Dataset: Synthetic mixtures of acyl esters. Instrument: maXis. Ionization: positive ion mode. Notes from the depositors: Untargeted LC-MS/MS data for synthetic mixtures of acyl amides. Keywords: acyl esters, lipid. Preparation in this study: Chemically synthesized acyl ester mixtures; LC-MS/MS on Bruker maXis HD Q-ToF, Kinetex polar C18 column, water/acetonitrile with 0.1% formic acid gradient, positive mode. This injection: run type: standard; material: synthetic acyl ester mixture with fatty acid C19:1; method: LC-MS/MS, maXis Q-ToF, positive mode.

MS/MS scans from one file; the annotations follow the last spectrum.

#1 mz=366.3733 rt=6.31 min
149.132; 1
152.143; 1 C10H18N+
156.138; 5 C9H18NO+
166.159; 1 C11H20N+
170.154; 4 C10H20NO+
184.169; 3 C11H22NO+
198.185; 2 C12H24NO+
212.200; 2 C13H26NO+
226.217; 1 C14H28NO+
240.232; 1 C15H30NO+
254.247; 1 C16H32NO+
261.258; 1
268.263; 1 C17H34NO+ (loss of C7H14)
282.279; 1 C18H36NO+ (loss of C6H12)
282.316; 1
306.316; 4 C21H40N+ (loss of C3H8O)
307.319; 1
324.326; 16 C21H42NO+ (loss of C3H6)
325.329; 4
366.373; 100 C24H48NO+ precursor
#2 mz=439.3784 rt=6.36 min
149.132; 32
150.134; 5
151.145; 6
153.129; 17
157.124; 3
158.154; 13
163.147; 16
165.162; 4
167.143; 7 C11H19O+
169.122; 4 C10H17O2+
171.138; 3 C10H19O2+
177.162; 10
179.180; 7
181.158; 6 C12H21O+
183.136; 3
191.179; 11 C14H23+
195.173; 6
205.196; 6
209.190; 6 C14H25O+
219.210; 6 C16H27+
223.207; 4
237.114; 6
261.257; 40 C19H33+
262.260; 8
279.267; 100 C19H35O+
280.270; 8
403.364; 5
437.363; 4
#3 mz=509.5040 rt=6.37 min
155.032; 3
169.047; 4
211.205; 5 C14H27O+
282.279; 100 C18H36NO+
283.283; 21
284.285; 2
299.305; 78 C18H39N2O+
300.308; 17
361.308; 5
375.324; 3
507.399; 5
509.506; 13 C32H65N2O2+ precursor
#4 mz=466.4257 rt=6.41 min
149.132; 3
153.127; 29 C10H17O+
154.132; 2
155.107; 2
156.138; 3
163.148; 2
170.153; 100 C10H20NO+
171.157; 8
188.164; 44 C10H22NO2+
189.168; 6
261.258; 2
268.261; 3
279.269; 4 C19H35O+
282.280; 2
286.274; 2
431.388; 3
#5 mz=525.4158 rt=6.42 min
149.133; 29
153.127; 83 C10H17O+
161.133; 12 C12H17+
163.147; 21 C12H19+
167.142; 18 C11H19O+
171.103; 18
171.139; 21 C10H19O2+
189.108; 14
199.132; 23 C11H19O3+
203.130; 15
211.134; 17
217.143; 76 C11H21O4+
219.211; 14
227.197; 11
245.227; 13 C18H29+
261.258; 41 C19H33+
263.236; 15 C18H31O+
278.220; 29
279.268; 100 C19H35O+
280.271; 20
324.327; 49
325.331; 16
375.324; 15 C25H43O2+
522.386; 11
522.417; 17
522.595; 57
523.399; 41
523.602; 31
#6 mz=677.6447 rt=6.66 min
149.132; 32
151.147; 6 C11H19+
153.127; 32 C10H17O+
157.122; 11 C9H17O2+
163.149; 16 C12H19+
165.163; 5 C12H21+
167.143; 21 C11H19O+
171.137; 14
177.162; 25
179.179; 7 C13H23+
181.157; 18
185.153; 8 C11H21O2+
191.179; 12 C14H23+
195.175; 15 C13H23O+
199.167; 9
205.194; 13 C15H25+
209.191; 15
213.185; 12 C13H25O2+
219.208; 6
223.204; 6
227.202; 11
261.258; 75 C19H33+
262.262; 13
279.269; 100 C19H35O+
280.272; 19
297.280; 41 C19H37O2+
298.281; 7
339.326; 8 C22H43O2+
#7 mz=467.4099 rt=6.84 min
149.132; 12
153.127; 100 C10H17O+
154.130; 13
163.149; 19
171.138; 26 C10H19O2+
172.139; 7
177.166; 9
178.169; 4
195.174; 14 C13H23O+
205.195; 4 C15H25+
213.184; 5 C13H25O2+
261.260; 18
262.259; 4
279.268; 31 C19H35O+
280.275; 10
465.233; 5
#8 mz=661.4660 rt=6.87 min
251.125; 27 C12H20NaO4+
252.129; 3
253.130; 1
269.135; 1
365.193; 22 C18H30NaO6+
366.198; 4
367.200; 1
369.226; 1
433.329; 15
434.331; 4
435.338; 1
547.396; 28
548.400; 9
549.400; 2
659.481; 1
661.466; 100 C37H66NaO8+ precursor
#9 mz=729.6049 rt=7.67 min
147.116; 2
159.118; 4
199.147; 4
213.162; 9
227.146; 3
229.162; 3
241.196; 3
243.173; 2
245.154; 15 C16H21O2+
303.231; 2
319.243; 9 C24H31+
320.243; 2
337.253; 22 C24H33O+
338.256; 8
339.262; 2
355.264; 30 C24H35O2+
356.268; 9
397.243; 2
397.311; 100 C27H41O2+
398.314; 30
399.319; 3
415.322; 8 C27H43O3+
416.327; 4
597.517; 3
685.438; 11
686.435; 6
#10 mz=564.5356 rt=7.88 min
156.134; 6
240.233; 13
254.248; 7 C16H32NO+
268.264; 100 C17H34NO+
269.264; 7
271.273; 10
286.275; 25 C17H36NO2+
364.358; 4 C24H46NO+
561.392; 8
562.400; 6
#11 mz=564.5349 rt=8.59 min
251.236; 4 C17H31O+
268.263; 54 C17H34NO+
269.265; 9
286.274; 100 C17H36NO2+
287.277; 14
561.399; 17
562.411; 9
564.531; 6 C36H70NO3+ precursor
#12 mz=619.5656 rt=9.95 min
147.115; 28
149.132; 15
151.112; 21 C10H15O+
151.148; 19 C11H19+
161.133; 40 C12H17+
163.147; 20 C12H19+
165.126; 26
165.162; 18
167.142; 8
175.147; 16 C13H19+
177.161; 9
179.143; 13 C12H19O+
179.177; 13
180.147; 7
181.156; 12
183.137; 10
189.163; 13 C14H21+
193.159; 20
203.175; 8
207.173; 16
219.210; 9
221.225; 14
245.226; 100 C18H29+
246.229; 20
263.236; 99 C18H31O+
264.238; 26
281.244; 14
324.325; 12
#13 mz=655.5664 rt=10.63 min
319.263; 4 C21H35O2+
359.293; 100 C24H39O2+
360.298; 20
361.303; 3
364.357; 4
655.566; 47 C43H75O4+ precursor

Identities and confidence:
1 (366.3733): Likely formula C24H47NO ([M+H]+, ion C24H48NO+). Estimated probability 0.92.
2 (439.3784): *OC(CCCCC)CC(=O)O with * = one 19:1 acyl chain, C27H50O4, [M+H]+ (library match).
3 (509.5040): Likely formula C32H64N2O2 ([M+H]+, ion C32H65N2O2+). Class: Fatty Acyls. Estimated probability 0.99.
Structure candidates for C32H64N2O2 [M+H]+, most likely first: N-[4-(tetradecanoylamino)butyl]tetradecanamide, CCCCCCCCCCCCCC(=O)NCCCCNC(=O)CCCCCCCCCCCCC, p=0.49; other, p=0.51
4 (466.4257): Composition C29H56NO3+; not identified further. Estimated probability 0.98.
5 (525.4158): Composition C31H57O6+; not identified further.
6 (677.6447): Composition C44H85O4+; not identified further. Class: Fatty Acyls. Estimated probability 0.95.
Structure candidates for C44H84O4 [M+H]+, most likely first: 9-[(Z)-nonadec-9-enoyl]oxypentacosanoic acid, CCCCCCCCCC=CCCCCCCCC(=O)OC(CCCCCCCCCCCCCCCC)CCCCCCCC(=O)O, p=0.07; other, p=0.93
7 (467.4099): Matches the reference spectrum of FA 19:1 ester of 3-hydroxydecanoic acid: C29H54O4, ion [M+H]+. (fatty acid ester)
8 (661.4660): Likely formula C37H66O8 ([M+Na]+, ion C37H66NaO8+). Class: Fatty Acyls.
9 (729.6049): CCCCCCCCC=CCCCCCCCCCCCC(=O)OC1CCC2(C)C(C1)CC(O)C1C2CC(O)C2(C)C(C(C)CCC(=O)O)CCC12 or a close isomer (C46H80O6, [M+H]+). Class: Steroids and steroid derivatives.
Structure candidates for C46H80O6 [M+H]+, most likely first: CCCCCCCCC=CCCCCCCCCCCCC(=O)OC1CCC2(C)C(C1)CC(O)C1C2CC(O)C2(C)C(C(C)CCC(=O)O)CCC12, p=0.13; other, p=0.87
10 (564.5356): Composition C36H70NO3+; not identified further.
11 (564.5349): Composition C36H70NO3+; not identified further.
12 (619.5656): Level 3: C40H74O4 | [M+H]+ | *OC(CC=CCCCCCCCC(=O)O)CCCCCC with * = one 22:1 acyl chain or isomer. The chain is known only by its carbons and double bonds.
13 (655.5664): [M+H]+ of *OC1CCC2(C)C(CCC3C2CCC2(C)C(C(C)CCC(=O)O)CCC32)C1 with * = one 19:1 acyl chain, C43H74O4; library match, given at the level the spectrum supports. Double-bond position and branching are not determined.
